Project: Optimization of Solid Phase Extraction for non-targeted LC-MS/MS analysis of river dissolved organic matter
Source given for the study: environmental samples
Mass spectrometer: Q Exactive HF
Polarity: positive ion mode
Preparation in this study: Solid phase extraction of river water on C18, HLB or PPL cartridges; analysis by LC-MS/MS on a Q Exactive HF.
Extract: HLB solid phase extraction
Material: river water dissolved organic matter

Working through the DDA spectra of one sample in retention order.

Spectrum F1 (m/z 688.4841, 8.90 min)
**top** 59.0498 [C3H7O+]
**high** 131.0703 [C6H11O3+]
**mid** 117.0914 [C6H13O2+], 103.0756 [C5H11O2+]
**low** 87.0809 [C5H11O+], 69.0705 [C5H9+], 57.0343 [C3H5O+], 89.0601 [C4H9O2+], 133.0858 [C6H13O3+], 303.3250, 73.0287
ID: Likely formula C33H66O13 ([M+NH4]+, ion C33H70NO13+).
Candidates for C33H66O13 [M+NH4]+, with the chance of each: CC(O)COC(C)COC(C)COC(C)COC(C)COC(C)COC(C)COC(C)COC(C)COC(C)COC(C)C(=O)O (in silico) (0.10); CC(O)COC(C)COC(C)COC(C)COC(C)COC(C)COC(C)COC(C)COC(C)COC(C)COCCC(=O)O (0.08); something else (0.82)

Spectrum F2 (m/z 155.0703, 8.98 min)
**top** 95.0496 [C6H7O+]
**mid** 155.0706 [precursor], 127.0754 [C7H11O2+], 67.0549 [C5H7+], 71.0498 [C4H7O+]
**low** 97.0651 [C6H9O+], 125.0598 [C7H9O2+], 113.9639, 81.0339 [C5H5O+], 72.9377, 131.9748, 96.0574, 65.0392, 112.0522
ID: Composition C8H11O3+; not identified further.

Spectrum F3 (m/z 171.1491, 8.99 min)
**top** 89.0714 [C3H9N2O+], 72.0450 [C3H6NO+], 171.1492 [precursor]
**mid** 83.0860 [C6H11+], 55.0549 [C4H7+]
**low** 156.0932, 143.0854, 148.9768
ID: Likely formula C9H18N2O ([M+H]+, ion C9H19N2O+).
Candidates for C9H18N2O [M+H]+, with the chance of each: 3-Cyclohexyl-1,1-dimethylurea, CN(C)C(=O)NC1CCCCC1 (0.24); something else (0.76)

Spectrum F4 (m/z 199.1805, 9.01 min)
**top** 74.0970 [C4H12N+]
**high** 100.0762 [C5H10NO+]
**mid** 199.1802 [precursor]
**low** 83.0861 [C6H11+], 81.0341 [C5H5O+], 72.0450 [C3H6NO+], 73.0652 [C4H9O+], 157.1011, 128.9509, 55.0550 [C4H7+], 95.0497, 143.0854, 69.0705, 109.0284
ID: Likely formula C11H22N2O ([M+H]+, ion C11H23N2O+). Likely class: Organic carbonic acids and derivatives.
Candidates for C11H22N2O [M+H]+, with the chance of each: 3-cyclohexyl-1,1-diethylurea, CCN(CC)C(=O)NC1CCCCC1 (0.20); something else (0.80)

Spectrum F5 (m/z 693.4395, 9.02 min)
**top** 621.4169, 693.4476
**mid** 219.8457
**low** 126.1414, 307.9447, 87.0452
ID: Not annotated.

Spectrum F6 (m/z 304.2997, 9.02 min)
**top** 91.0548 [C7H7+], 304.2995 [precursor]
**high** 58.0658 [C3H8N+], 212.2373 [C14H30N+]
**low** 146.0807, 147.0760
ID: Benzododecinium, CCCCCCCCCCCC[N+](C)(C)Cc1ccccc1 or a close isomer (C21H38N, [M]+). Likely class: Benzene and substituted derivatives.
Candidates for C21H38N [M]+, with the chance of each: Benzododecinium, CCCCCCCCCCCC[N+](C)(C)Cc1ccccc1 (0.97); something else (0.03)

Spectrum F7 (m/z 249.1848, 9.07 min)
**top** 249.1850 [precursor]
**high** 189.1635 [C14H21+], 231.1740 [C16H23O+], 191.1427 [C13H19O+], 133.1013 [C10H13+], 207.1739 [C14H23O+], 193.1221 [C12H17O2+]
**mid** 119.0857 [C9H11+], 147.1163 [C11H15+], 107.0858 [C8H11+], 149.1328 [C11H17+], 95.0859 [C7H11+], 213.0310, 173.1326 [C13H17+]
ID: Composition C16H25O2+; not identified further.

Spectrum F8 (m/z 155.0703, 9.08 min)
**top** 95.0495 [C6H7O+]
**mid** 155.0704 [precursor], 127.0754 [C7H11O2+], 71.0498
**low** 67.0548 [C5H7+], 97.0652, 125.0597, 81.0340, 112.0521, 65.0392 [C5H5+], 96.0575, 113.9638, 123.0440 [C7H7O2+]
ID: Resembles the [M+H]+ spectrum of 3,4-Dimethoxy-5-hydroxybenzaldehyde (COc1cc(C=O)cc(O)c1OC, m/z 183.0652); the precursor differs by -CO. That gives C8H10O3 ([M+H]+). The link is tentative.

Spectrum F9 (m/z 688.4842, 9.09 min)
**top** 59.0498 [C3H7O+]
**high** 131.0704 [C6H11O3+]
**mid** 103.0757 [C5H11O2+]
**low** 117.0911 [C6H13O2+], 89.0602 [C4H9O2+], 57.0342, 222.1273, 133.0859, 117.0549
ID: Likely formula C33H66O13 ([M+NH4]+, ion C33H70NO13+).
Candidates for C33H66O13 [M+NH4]+, with the chance of each: CC(O)COC(C)COC(C)COC(C)COC(C)COC(C)COC(C)COC(C)COC(C)COC(C)COC(C)C(=O)O (in silico) (0.10); CC(O)COC(C)COC(C)COC(C)COC(C)COC(C)COC(C)COC(C)COC(C)COC(C)COCCC(=O)O (0.08); something else (0.82)

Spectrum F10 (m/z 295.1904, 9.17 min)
**top** 85.0290 [C4H5O2+], 221.1172 [C13H17O3+], 57.0706 [C4H9+]
**high** 101.0237 [C4H5O3+], 175.1117 [C12H15O+], 193.1222 [C12H17O2+]
**mid** 139.1118 [C9H15O+], 83.0861 [C6H11+], 133.1013 [C10H13+], 161.0961 [C11H13O+], 73.0290 [C3H5O2+], 165.0546 [C9H9O3+], 203.1060, 239.1273 [C13H19O4+]
ID: Composition C17H27O4+; not identified further.

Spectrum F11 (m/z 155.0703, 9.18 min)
**top** 95.0496 [C6H7O+]
**mid** 155.0705 [precursor], 127.0755 [C7H11O2+], 71.0497 [C4H7O+]
**low** 97.0651 [C6H9O+], 67.0549 [C5H7+], 125.0599 [C7H9O2+], 81.0340 [C5H5O+], 65.0393 [C5H5+], 112.0522, 96.0573, 123.0442
ID: Composition C8H11O3+; not identified further.

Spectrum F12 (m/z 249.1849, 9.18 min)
**top** 175.1481 [C13H19+]
**high** 249.1848 [precursor], 133.1012 [C10H13+], 119.0857 [C9H11+]
**mid** 189.1636 [C14H21+], 147.1169 [C11H15+], 59.0498 [C3H7O+], 231.1742 [C16H23O+], 121.1014 [C9H13+], 193.1225 [C12H17O2+], 69.0705 [C5H9+], 167.1065 [C10H15O2+], 123.1171 [C9H15+], 207.1745 [C14H23O+]
ID: Composition C16H25O2+; not identified further.

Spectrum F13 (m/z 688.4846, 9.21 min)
**top** 59.0498 [C3H7O+]
**high** 131.0704 [C6H11O3+]
**mid** 103.0754 [C5H11O2+], 89.0603 [C4H9O2+]
**low** 117.0910 [C6H13O2+], 57.0341 [C3H5O+], 74.0970
ID: Likely formula C33H66O13 ([M+NH4]+, ion C33H70NO13+). Likely class: Organooxygen compounds.
Candidates for C33H66O13 [M+NH4]+, with the chance of each: CC(O)COC(C)COC(C)COC(C)COC(C)COC(C)COC(C)COC(C)COC(C)COC(C)COC(C)C(=O)O (in silico) (0.10); CC(O)COC(C)COC(C)COC(C)COC(C)COC(C)COC(C)COC(C)COC(C)COC(C)COCCC(=O)O (0.08); something else (0.82)

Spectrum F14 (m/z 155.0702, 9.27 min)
**top** 95.0496 [C6H7O+]
**mid** 155.0703 [precursor], 127.0754 [C7H11O2+], 71.0497 [C4H7O+]
**low** 97.0652 [C6H9O+], 67.0548 [C5H7+], 125.0598 [C7H9O2+], 81.0340 [C5H5O+], 96.0574, 65.0392, 112.0522, 123.0442
ID: Composition C8H11O3+; not identified further.

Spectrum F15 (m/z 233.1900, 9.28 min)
**top** 191.1431 [C13H19O+]
**high** 233.1901 [precursor], 119.0857 [C9H11+], 113.0963 [C7H13O+]
**mid** 95.0861 [C7H11+], 151.0754, 177.1275 [C12H17O+], 215.1791 [C16H23+], 105.0704 [C8H9+], 133.1012 [C10H13+], 159.1171 [C12H15+], 121.1010 [C9H13+], 59.0499 [C3H7O+], 175.1480 [C13H19+]
ID: Composition C16H25O+; not identified further.

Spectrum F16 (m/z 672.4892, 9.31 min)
**top** 59.0498 [C3H7O+], 115.0755 [C6H11O2+]
**mid** 97.0650 [C6H9O+], 57.0341 [C3H5O+], 117.0909 [C6H13O2+], 69.0704 [C5H9+]
**low** 218.8809, 57.0706 [C4H9+], 74.0967, 73.0653 [C4H9O+], 66.9185, 117.9827, 609.8816, 298.2151
ID: Likely formula C33H66O12 ([M+NH4]+, ion C33H70NO12+).
Candidates for C33H66O12 [M+NH4]+, with the chance of each: CC(O)COC(C)COC(C)COC(C)COC(C)COC(C)COC(C)COC(C)COC(C)COC(C)COCC1CO1 (in silico) (0.08); CC(CO)OCC(C)OCC(C)OCC(C)OCC(C)OCC(C)OCC(C)OCC(C)OCC(C)OCC(C)OCC1CO1 (in silico) (0.03); something else (0.89)

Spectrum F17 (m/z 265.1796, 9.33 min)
**top** 57.0706 [C4H9+]
**high** 265.1800 [precursor]
**mid** 209.1167 [C12H17O3+]
**low** 219.1745 [C15H23O+], 191.1065 [C12H15O2+], 217.1333, 135.0442 [C8H7O2+], 163.1121
ID: Likely formula C16H24O3 ([M+H]+, ion C16H25O3+).
Candidates for C16H24O3 [M+H]+, with the chance of each: 2-(3,5-ditert-butyl-4-hydroxyphenyl)acetic acid, CC(C)(C)c1cc(CC(=O)O)cc(C(C)(C)C)c1O (0.16); 1-(3,5-ditert-butyl-4-hydroxyphenyl)-2-hydroxyethanone, CC(C)(C)c1cc(C(=O)CO)cc(C(C)(C)C)c1O (in silico) (0.03); something else (0.81)

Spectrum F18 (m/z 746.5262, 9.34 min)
**top** 59.0498 [C3H7O+]
**high** 131.0704 [C6H11O3+]
**mid** 117.0911 [C6H13O2+]
**low** 103.0759 [C5H11O2+], 57.0342 [C3H5O+], 87.0808 [C5H11O+], 69.0703, 175.1326
ID: Likely formula C36H72O14 ([M+NH4]+, ion C36H76NO14+). Likely class: Organooxygen compounds.
Candidates for C36H72O14 [M+NH4]+, with the chance of each: CC(O)COC(C)COC(C)COC(C)COC(C)COC(C)COC(C)COC(C)COC(C)COC(C)COC(C)COCCC(=O)O (0.15); something else (0.85)

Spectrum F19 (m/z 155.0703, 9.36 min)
**top** 95.0496 [C6H7O+]
**mid** 155.0704 [precursor], 127.0755 [C7H11O2+], 71.0498
**low** 97.0652, 67.0549 [C5H7+], 125.0598, 81.0340, 96.0574, 112.0522, 65.0392 [C5H5+], 113.9640, 72.9376, 123.0442 [C7H7O2+]
ID: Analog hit: 3,4-Dimethoxy-5-hydroxybenzaldehyde | COc1cc(C=O)cc(O)c1OC | [M+H]+ | delta -27.9949 | -CO. Ion C8H11O3+, neutral C8H10O3. The link is tentative.

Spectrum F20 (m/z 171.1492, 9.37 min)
**top** 89.0714 [C3H9N2O+], 72.0450 [C3H6NO+], 171.1493 [precursor]
**mid** 83.0862 [C6H11+], 143.0856, 55.0550 [C4H7+]
**low** 156.0934, 129.0700, 128.0622
ID: Likely formula C9H18N2O ([M+H]+, ion C9H19N2O+).
Candidates for C9H18N2O [M+H]+, with the chance of each: 3-Cyclohexyl-1,1-dimethylurea, CN(C)C(=O)NC1CCCCC1 (0.24); something else (0.76)
